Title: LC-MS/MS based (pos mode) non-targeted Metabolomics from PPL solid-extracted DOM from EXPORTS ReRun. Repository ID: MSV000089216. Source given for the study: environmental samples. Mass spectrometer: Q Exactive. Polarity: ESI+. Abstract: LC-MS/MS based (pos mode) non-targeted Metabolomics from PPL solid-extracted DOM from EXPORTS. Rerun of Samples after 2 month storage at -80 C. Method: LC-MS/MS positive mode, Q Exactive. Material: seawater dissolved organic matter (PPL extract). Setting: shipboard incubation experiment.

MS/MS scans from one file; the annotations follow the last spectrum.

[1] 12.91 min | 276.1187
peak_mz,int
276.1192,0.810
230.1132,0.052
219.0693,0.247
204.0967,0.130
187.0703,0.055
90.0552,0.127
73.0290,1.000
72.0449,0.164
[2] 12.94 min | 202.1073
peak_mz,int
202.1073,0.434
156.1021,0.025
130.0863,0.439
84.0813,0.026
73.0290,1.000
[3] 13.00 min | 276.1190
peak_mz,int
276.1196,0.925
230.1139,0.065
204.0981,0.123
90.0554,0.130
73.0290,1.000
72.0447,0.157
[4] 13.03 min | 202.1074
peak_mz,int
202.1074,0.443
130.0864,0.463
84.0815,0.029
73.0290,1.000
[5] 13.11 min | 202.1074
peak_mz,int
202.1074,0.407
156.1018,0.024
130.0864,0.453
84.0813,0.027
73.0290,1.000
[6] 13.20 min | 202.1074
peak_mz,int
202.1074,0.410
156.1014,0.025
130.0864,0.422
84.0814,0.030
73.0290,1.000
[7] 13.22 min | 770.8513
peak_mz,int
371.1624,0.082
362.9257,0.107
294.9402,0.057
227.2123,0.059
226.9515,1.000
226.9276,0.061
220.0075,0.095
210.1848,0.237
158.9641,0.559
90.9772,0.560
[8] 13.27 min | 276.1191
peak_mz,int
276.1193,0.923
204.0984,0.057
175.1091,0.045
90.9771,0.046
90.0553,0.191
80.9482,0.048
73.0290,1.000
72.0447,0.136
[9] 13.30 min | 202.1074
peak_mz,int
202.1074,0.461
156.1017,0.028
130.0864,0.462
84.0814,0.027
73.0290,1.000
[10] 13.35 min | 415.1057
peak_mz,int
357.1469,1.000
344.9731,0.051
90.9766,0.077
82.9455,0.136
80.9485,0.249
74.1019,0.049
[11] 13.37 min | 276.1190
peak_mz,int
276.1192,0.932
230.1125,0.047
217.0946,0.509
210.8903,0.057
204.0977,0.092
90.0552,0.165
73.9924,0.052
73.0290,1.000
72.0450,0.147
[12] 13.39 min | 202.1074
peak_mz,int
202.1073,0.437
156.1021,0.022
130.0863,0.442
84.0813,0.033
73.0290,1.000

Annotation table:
1 (276.1187): The ion is C10H18N3O6+.
Assigned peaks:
  72.0449 = C3H6NO+
  73.0290 = C3H5O2+
  90.0552 = C3H8NO2+ loss of C7H10N2O4
  230.1132 = C9H16N3O4+ loss of CH2O2
  276.1192 = C10H18N3O6+ precursor
2 (202.1073): The ion is C9H16NO4+. Class: Carboxylic acids and derivatives.
Assigned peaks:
  73.0290 = C3H5O2+ loss of C6H11NO2
  130.0863 = C6H12NO2+ loss of C3H4O2
  202.1073 = C9H16NO4+ precursor
3 (276.1190): The ion is C10H18N3O6+.
Assigned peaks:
  72.0447 = C3H6NO+
  73.0290 = C3H5O2+
  90.0554 = C3H8NO2+ loss of C7H10N2O4
  204.0981 = C7H14N3O4+ loss of C3H4O2
  230.1139 = C9H16N3O4+ loss of CH2O2
  276.1196 = C10H18N3O6+ precursor
4 (202.1074): The ion is C9H16NO4+. Class: Carboxylic acids and derivatives.
Assigned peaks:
  73.0290 = C3H5O2+ loss of C6H11NO2
  130.0864 = C6H12NO2+ loss of C3H4O2
  202.1074 = C9H16NO4+ precursor
5 (202.1074): The ion is C9H16NO4+. Class: Carboxylic acids and derivatives.
Assigned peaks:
  73.0290 = C3H5O2+ loss of C6H11NO2
  130.0864 = C6H12NO2+ loss of C3H4O2
  202.1074 = C9H16NO4+ precursor
6 (202.1074): The ion is C9H16NO4+. Class: Carboxylic acids and derivatives.
Assigned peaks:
  73.0290 = C3H5O2+ loss of C6H11NO2
  130.0864 = C6H12NO2+ loss of C3H4O2
  202.1074 = C9H16NO4+ precursor
7 (770.8513): No confident match or formula.
8 (276.1191): The ion is C10H18N3O6+.
Assigned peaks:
  72.0447 = C3H6NO+
  73.0290 = C3H5O2+
  90.0553 = C3H8NO2+ loss of C7H10N2O4
  175.1091 = C7H15N2O3+ loss of C3H3NO3
  204.0984 = C7H14N3O4+ loss of C3H4O2
  276.1193 = C10H18N3O6+ precursor
9 (202.1074): The ion is C9H16NO4+. Class: Carboxylic acids and derivatives.
Assigned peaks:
  73.0290 = C3H5O2+ loss of C6H11NO2
  130.0864 = C6H12NO2+ loss of C3H4O2
  202.1074 = C9H16NO4+ precursor
10 (415.1057): Not annotated.
11 (276.1190): Tentative composition C10H18N3O6+.
Assigned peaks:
  72.0450 = C3H6NO+
  73.0290 = C3H5O2+
  90.0552 = C3H8NO2+ loss of C7H10N2O4
  204.0977 = C7H14N3O4+ loss of C3H4O2
  276.1192 = C10H18N3O6+ precursor
12 (202.1074): The ion is C9H16NO4+. Class: Carboxylic acids and derivatives.
Assigned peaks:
  73.0290 = C3H5O2+ loss of C6H11NO2
  130.0863 = C6H12NO2+ loss of C3H4O2
  202.1073 = C9H16NO4+ precursor
